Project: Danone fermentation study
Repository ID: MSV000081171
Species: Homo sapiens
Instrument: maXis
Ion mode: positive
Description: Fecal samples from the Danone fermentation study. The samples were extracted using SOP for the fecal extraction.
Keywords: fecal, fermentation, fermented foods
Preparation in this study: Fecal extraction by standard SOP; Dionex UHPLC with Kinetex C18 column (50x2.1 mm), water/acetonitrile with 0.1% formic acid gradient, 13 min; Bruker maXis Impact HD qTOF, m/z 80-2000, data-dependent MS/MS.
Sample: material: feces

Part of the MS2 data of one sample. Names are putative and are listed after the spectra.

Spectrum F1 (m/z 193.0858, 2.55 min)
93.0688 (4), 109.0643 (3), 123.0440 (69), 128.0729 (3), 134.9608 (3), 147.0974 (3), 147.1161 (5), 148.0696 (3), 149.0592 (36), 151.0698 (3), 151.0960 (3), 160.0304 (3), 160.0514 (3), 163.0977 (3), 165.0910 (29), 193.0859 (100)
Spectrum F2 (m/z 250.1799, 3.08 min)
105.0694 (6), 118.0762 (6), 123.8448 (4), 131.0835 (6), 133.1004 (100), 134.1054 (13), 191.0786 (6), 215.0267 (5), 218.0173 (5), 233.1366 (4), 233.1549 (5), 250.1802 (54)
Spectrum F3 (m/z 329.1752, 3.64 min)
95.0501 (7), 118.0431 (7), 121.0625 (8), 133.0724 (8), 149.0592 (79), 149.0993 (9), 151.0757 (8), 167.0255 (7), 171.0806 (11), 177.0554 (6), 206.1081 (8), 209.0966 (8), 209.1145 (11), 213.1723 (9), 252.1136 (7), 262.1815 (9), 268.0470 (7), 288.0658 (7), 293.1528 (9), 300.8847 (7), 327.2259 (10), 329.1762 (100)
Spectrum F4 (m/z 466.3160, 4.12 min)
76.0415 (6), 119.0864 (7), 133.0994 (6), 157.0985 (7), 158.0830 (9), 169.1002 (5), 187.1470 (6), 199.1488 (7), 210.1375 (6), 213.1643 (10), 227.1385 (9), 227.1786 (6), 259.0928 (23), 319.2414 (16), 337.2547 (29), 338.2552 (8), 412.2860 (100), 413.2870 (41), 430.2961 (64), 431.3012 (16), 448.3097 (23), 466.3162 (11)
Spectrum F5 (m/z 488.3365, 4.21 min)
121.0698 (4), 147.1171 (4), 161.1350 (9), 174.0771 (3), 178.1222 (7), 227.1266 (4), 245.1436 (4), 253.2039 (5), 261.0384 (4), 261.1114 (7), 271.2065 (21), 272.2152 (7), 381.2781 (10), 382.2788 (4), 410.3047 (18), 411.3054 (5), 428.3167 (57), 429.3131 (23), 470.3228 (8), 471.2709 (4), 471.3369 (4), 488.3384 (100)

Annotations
F1 (193.0858): The ion is C11H13O3+.
Peaks: 193.0859 = C11H13O3+ (precursor); 165.0910 = C10H13O2+ loss of CO; 149.0592 = C9H9O2+ loss of C2H4O; 123.0440 = C7H7O2+ loss of C4H6O; 109.0643 = C7H9O+ loss of C4H4O2; 93.0688 = C7H9+
F2 (250.1799): The ion is C15H24NO2+.
Peaks: 250.1802 = C15H24NO2+ (precursor); 133.1004 = C10H13+; 105.0694 = C8H9+
F3 (329.1752): The ion is C20H25O4+.
Peaks: 329.1762 = C20H25O4+ (precursor); 293.1528 = C20H21O2+ loss of 2 H2O; 209.0966 = C15H13O+; 206.1081 = C16H14+•; 177.0554 = C10H9O3+; 171.0806 = C12H11O+; 151.0757 = C9H11O2+; 149.0592 = C9H9O2+
F4 (466.3160): C26H43NO6, seen as [M+H]+. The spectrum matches glycocholic acid, CC(CCC(=O)NCC(=O)O)C1CCC2C3C(O)CC4CC(O)CCC4(C)C3CC(O)C12C (MSI level 2). Class: Steroids and steroid derivatives.
Peaks: 466.3162 = C26H44NO6+ (precursor); 430.2961 = C26H40NO4+ loss of 2 H2O; 319.2414 = C24H31+; 227.1786 = C17H23+; 213.1643 = C16H21+; 199.1488 = C15H19+; 187.1470 = C14H19+; 169.1002 = C13H13+
F5 (488.3365): C29H46NO5+; most likely C29H45NO5 as [M+H]+. No structure assigned. Likely class: Steroids and steroid derivatives.
Peaks: 488.3384 = C29H46NO5+ (precursor); 428.3167 = C27H42NO3+ loss of C2H4O2; 410.3047 = C27H40NO2+ loss of C2H6O3; 381.2781 = C26H37O2+; 261.1114 = C15H17O4+; 227.1266 = C12H19O4+; 178.1222 = C11H16NO+; 147.1171 = C11H15+
